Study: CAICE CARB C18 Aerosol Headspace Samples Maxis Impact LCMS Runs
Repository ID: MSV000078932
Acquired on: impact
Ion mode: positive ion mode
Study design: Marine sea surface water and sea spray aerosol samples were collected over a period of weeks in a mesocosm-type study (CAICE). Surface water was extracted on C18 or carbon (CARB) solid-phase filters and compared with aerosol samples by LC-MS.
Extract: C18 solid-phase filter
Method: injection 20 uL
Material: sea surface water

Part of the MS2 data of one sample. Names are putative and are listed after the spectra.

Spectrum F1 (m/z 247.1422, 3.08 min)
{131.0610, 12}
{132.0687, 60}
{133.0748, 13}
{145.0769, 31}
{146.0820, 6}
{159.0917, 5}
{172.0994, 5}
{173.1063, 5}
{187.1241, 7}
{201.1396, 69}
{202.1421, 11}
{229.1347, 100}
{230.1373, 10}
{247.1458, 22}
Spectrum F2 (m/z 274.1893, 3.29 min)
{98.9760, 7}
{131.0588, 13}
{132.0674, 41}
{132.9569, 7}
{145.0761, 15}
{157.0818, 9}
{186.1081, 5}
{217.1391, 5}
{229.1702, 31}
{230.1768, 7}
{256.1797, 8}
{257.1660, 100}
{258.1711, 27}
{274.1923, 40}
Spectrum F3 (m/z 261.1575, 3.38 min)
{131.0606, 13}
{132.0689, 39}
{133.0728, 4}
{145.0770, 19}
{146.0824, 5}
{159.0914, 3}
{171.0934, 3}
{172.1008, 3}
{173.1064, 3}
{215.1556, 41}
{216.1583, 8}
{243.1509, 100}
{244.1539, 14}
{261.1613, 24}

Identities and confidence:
F1 (247.1422): Ion formula probably C14H19N2O2+. Estimated probability 0.75.
Assigned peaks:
  131.0610 = C8H7N2+ (loss of C6H12O2)
  145.0769 = C9H9N2+ (loss of C5H10O2)
  159.0917 = C10H11N2+ (loss of C4H8O2)
  173.1063 = C11H13N2+ (loss of C3H6O2)
  187.1241 = C12H15N2+ (loss of C2H4O2)
  201.1396 = C13H17N2+ (loss of CH2O2)
  229.1347 = C14H17N2O+ (loss of H2O)
  247.1458 = C14H19N2O2+ precursor
F2 (274.1893): Ion formula probably C16H24N3O+.
Assigned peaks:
  131.0588 = C8H7N2+ (loss of C8H17NO)
  145.0761 = C9H9N2+ (loss of C7H15NO)
  229.1702 = C15H21N2+ (loss of CH3NO)
  256.1797 = C16H22N3+ (loss of H2O)
  257.1660 = C16H21N2O+ (loss of NH3)
  274.1923 = C16H24N3O+ precursor
Candidates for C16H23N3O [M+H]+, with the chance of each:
  NC(=O)CCCCCCCCc1nc2ccccc2[nH]1 (in silico) 0.16
  something else 0.84
F3 (261.1575): Likely formula C15H20N2O2 ([M+H]+, ion C15H21N2O2+). Estimated probability 1.00.
Assigned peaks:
  131.0606 = C8H7N2+ (loss of C7H14O2)
  145.0770 = C9H9N2+ (loss of C6H12O2)
  215.1556 = C14H19N2+ (loss of CH2O2)
  243.1509 = C15H19N2O+ (loss of H2O)
  261.1613 = C15H21N2O2+ precursor
Candidates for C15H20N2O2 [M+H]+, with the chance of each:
  O=C(O)CCCCCCCc1nc2ccccc2[nH]1 (in silico) 0.21
  something else 0.79
